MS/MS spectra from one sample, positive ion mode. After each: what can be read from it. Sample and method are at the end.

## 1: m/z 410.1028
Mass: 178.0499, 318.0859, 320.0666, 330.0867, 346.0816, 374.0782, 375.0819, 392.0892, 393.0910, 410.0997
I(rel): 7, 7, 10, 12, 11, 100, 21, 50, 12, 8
label: C9H8NO3+, C18H12N3O3+ loss of C2H4O4, C17H10N3O4+ loss of C3H6O3, C19H12N3O3+ loss of CH4O4, C19H12N3O4+ loss of CH2O2 + H2O, C20H12N3O5+ loss of 2 H2O, -, C20H14N3O6+ loss of H2O, -, C20H16N3O7+ (precursor)
ID: Likely formula C20H15N3O7 ([M+H]+, ion C20H16N3O7+). Eluted at 203 s.

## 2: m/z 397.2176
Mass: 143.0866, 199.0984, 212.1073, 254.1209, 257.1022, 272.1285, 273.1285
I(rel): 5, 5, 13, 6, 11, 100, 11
label: C11H11+, -, C14H14NO+, -, -, C16H18NO3+, C20H17O+
ID: Composition C23H29N2O4+; not identified further. Eluted at 271 s.

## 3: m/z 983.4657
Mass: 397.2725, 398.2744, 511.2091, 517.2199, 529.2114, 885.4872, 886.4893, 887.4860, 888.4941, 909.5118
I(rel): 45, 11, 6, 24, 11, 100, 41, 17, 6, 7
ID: Composition C48H80KO14S2+; not identified further. Another ion of the same compound would help confirm this. Eluted at 311 s.

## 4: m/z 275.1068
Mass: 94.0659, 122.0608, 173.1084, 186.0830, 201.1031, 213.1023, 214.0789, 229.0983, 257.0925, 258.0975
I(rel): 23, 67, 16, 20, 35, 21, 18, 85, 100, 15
label: C6H8N+, C7H8NO+, C11H13N2+, -, C12H13N2O+ loss of C2H2O3, C13H13N2O+ loss of CH2O3, -, C13H13N2O2+ loss of CH2O2, C14H13N2O3+ loss of H2O, -
ID: Likely formula C14H14N2O4 ([M+H]+, ion C14H15N2O4+). Likely class: Pyridines and derivatives. Eluted at 254 s.

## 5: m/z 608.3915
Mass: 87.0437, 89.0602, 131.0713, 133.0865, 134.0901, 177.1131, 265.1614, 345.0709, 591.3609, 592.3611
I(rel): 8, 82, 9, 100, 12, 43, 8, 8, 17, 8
label: C4H7O2+, C4H9O2+, C6H11O3+, C6H13O3+, -, -, C12H25O6+, -, C26H55O14+ loss of NH3, -
ID: Composition C26H58NO14+; not identified further. Likely class: Organooxygen compounds. Eluted at 205 s.

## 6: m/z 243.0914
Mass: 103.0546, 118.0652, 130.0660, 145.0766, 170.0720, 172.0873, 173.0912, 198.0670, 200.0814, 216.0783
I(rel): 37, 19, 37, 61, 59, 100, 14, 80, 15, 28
label: C8H7+, C8H8N+, C9H8N+, C9H9N2+ loss of C3H2N2O2, -, C10H10N3+ loss of C2HNO2, -, C11H8N3O+ loss of CH3NO, C11H10N3O+ loss of HNCO, -
ID: Best structure, with high confidence: lumichrome, Cc1cc2nc3[nH]c(=O)[nH]c(=O)c3nc2cc1C (C12H10N4O2, [M+H]+). Likely class: Pteridines and derivatives. Eluted at 212 s.
Possible structures for C12H10N4O2 [M+H]+ (probability): 92% lumichrome, Cc1cc2nc3[nH]c(=O)[nH]c(=O)c3nc2cc1C; 8% not listed

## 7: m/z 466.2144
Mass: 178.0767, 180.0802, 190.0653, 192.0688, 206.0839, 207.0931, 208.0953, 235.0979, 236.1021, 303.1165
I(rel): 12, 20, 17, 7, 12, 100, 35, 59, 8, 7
label: -, C13H10N+, C14H8N+, -, -, -, -, -, -, -
ID: Likely formula C24H27N5O5 ([M+H]+, ion C24H28N5O5+). Likely class: Carboxylic acids and derivatives. Eluted at 266 s.
Possible structures for C24H27N5O5 [M+H]+ (probability): 22% CC(C)C(C(=O)O)N(Cc1ccc(-c2ccccc2-c2nn[nH]n2)cc1)C(=O)CCCC(=O)O (in silico); 78% not listed

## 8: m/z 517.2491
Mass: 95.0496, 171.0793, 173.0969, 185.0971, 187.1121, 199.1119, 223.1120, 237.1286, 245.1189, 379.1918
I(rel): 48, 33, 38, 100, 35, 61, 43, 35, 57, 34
label: C6H7O+, C12H11O+, C12H13O+, C13H13O+, C13H15O+, C14H15O+, C16H15O+, C17H17O+, -, -
ID: Likely formula C28H36O9 ([M+H]+, ion C28H37O9+). Eluted at 290 s.

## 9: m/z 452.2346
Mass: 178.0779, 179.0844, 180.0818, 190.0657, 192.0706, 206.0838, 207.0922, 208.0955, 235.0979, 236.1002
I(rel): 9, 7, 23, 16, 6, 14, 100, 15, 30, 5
label: -, C14H11+, C13H10N+, C14H8N+, -, -, C14H11N2+, -, -, -
ID: Best structure, with high confidence: Valeryl-4-hydroxyvalsartan, CC(O)CCC(=O)N(Cc1ccc(-c2ccccc2-c2nn[nH]n2)cc1)C(C(=O)O)C(C)C (C24H29N5O4, [M+H]+). Likely class: Carboxylic acids and derivatives. Eluted at 267 s.
Possible structures for C24H29N5O4 [M+H]+ (probability): 94% Valeryl-4-hydroxyvalsartan, CC(O)CCC(=O)N(Cc1ccc(-c2ccccc2-c2nn[nH]n2)cc1)C(C(=O)O)C(C)C; 6% not listed

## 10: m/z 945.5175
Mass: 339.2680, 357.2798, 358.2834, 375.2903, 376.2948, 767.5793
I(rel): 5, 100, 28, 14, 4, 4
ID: Composition C48H81O14S2+; not identified further. Likely class: Steroids and steroid derivatives. Eluted at 311 s.
Possible structures for C24H40O7S [2M+H]+ (probability): 13% Ursodeoxycholic acid 3-sulfate, CC(CCC(=O)O)C1CCC2C3C(O)CC4CC(OS(=O)(=O)O)CCC4(C)C3CCC12C; 12% CC(CCC(=O)O)C1CCC2C3CCC4CC(OS(=O)(=O)O)CCC4(C)C3CC(O)C12C; 6% deoxycholic acid 12-sulfate, CC(CCC(=O)O)C1CCC2C3CCC4CC(O)CCC4(C)C3CC(OS(=O)(=O)O)C12C; 4% Chenodeoxycholic acid sulfate, CC(CCC(=O)O)C1CCC2C3C(OS(=O)(=O)O)CC4CC(O)CCC4(C)C3CCC12C; 65% not listed

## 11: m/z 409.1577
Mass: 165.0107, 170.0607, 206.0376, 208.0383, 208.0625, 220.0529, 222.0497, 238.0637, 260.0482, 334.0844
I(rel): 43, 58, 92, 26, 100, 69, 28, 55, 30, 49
label: C9H6ClO+, C11H8NO+, C11H9ClNO+, -, -, C12H11ClNO+, C8H13ClNO4+, C12H13ClNO2+, C14H11ClNO2+, C17H17ClNO4+ (*C1=C(C(=O)OCC)C(c2ccccc2Cl)C(C(=O)OC)=C(C)N1)
ID: Best structure, with high confidence: amlodipine, CCOC(=O)C1=C(COCCN)NC(C)=C(C(=O)OC)C1c1ccccc1Cl (C20H25ClN2O5, [M+H]+). Eluted at 274 s.
Possible structures for C20H25ClN2O5 [M+H]+ (probability): 96% amlodipine, CCOC(=O)C1=C(COCCN)NC(C)=C(C(=O)OC)C1c1ccccc1Cl; 4% not listed

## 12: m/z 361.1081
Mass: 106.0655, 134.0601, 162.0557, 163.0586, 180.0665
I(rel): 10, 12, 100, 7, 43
label: C7H8N+, C8H8NO+, C9H8NO2+, -, -
ID: Likely formula C17H16N2O7 ([M+H]+, ion C17H17N2O7+). Eluted at 204 s.

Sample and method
Organism: Homo sapiens
Acquired on: maXis
Preparation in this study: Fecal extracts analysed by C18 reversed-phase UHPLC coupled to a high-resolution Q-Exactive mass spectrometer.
Clinical group: ulcerative colitis
Material: feces
Study: IBD Severity Part 2 Human Samples
